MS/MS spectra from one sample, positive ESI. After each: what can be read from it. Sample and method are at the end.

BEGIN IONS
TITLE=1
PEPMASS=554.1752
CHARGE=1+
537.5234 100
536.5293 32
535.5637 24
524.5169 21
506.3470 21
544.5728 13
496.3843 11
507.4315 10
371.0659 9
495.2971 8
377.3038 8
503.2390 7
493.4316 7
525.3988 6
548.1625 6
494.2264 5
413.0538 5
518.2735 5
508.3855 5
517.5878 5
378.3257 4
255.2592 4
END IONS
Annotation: Unknown. tR 522 s.

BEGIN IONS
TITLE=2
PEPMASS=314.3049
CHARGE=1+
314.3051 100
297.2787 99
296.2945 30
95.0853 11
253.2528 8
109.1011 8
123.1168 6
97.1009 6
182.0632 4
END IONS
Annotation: Losses: H3N (ammonia) to 297.2787, H2O (water) to 296.2945. [M+H]+ of Heptadecanoyl Ethanolamide (C19H39NO2); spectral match. CCCCCCCCCCCCCCCCC(=O)NCCO Shorthand NAE 17:0. Chain, branch and double-bond positions are not determined. Belongs to Organonitrogen compounds. tR 589 s.

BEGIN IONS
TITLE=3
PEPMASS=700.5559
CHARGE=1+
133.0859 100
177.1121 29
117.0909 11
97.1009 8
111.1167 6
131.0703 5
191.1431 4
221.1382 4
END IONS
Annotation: Assigned ions: 177.1121 C8H17O4+, 133.0859 C6H13O3+. C36H78NO11+; most likely C36H74O11 as [M+NH4]+. No structure assigned. tR 596 s.
Possible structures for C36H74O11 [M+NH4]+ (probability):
  CCCCCCCCCCCCCCCCOCCOCCOCCOCCOCCOCCOCCOCCOCCOCCO 50%
  something else 50%

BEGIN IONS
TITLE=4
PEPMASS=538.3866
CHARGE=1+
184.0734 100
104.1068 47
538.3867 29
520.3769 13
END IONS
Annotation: Lipid: LPC 19:0 (C27H56NO7P, [M+H]+). tR 598 s.

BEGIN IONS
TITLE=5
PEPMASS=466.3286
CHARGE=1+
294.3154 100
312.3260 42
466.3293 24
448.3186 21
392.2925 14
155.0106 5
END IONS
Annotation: C23H49NO6P+; most likely C23H48NO6P as [M+H]+. No structure assigned. tR 610 s.

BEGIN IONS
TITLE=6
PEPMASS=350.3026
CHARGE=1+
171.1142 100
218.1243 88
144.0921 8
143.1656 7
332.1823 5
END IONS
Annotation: The ion is C20H41NNaO2+. This ion alone may not settle the call. tR 647 s.

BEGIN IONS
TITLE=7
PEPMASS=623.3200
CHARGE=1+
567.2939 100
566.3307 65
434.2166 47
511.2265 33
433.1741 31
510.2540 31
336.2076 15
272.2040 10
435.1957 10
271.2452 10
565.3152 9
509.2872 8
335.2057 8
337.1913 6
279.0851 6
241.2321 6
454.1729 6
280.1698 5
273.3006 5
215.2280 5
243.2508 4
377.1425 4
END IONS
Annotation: Unassigned. tR 730 s.

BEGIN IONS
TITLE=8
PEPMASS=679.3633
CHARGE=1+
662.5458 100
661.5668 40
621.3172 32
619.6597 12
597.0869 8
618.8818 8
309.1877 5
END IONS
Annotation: Unassigned. tR 746 s.

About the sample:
MS platform: LTQ Velos ETD
Method: LC-MS/MS lipidomics, positive mode
Run type: pooled QC
Dataset: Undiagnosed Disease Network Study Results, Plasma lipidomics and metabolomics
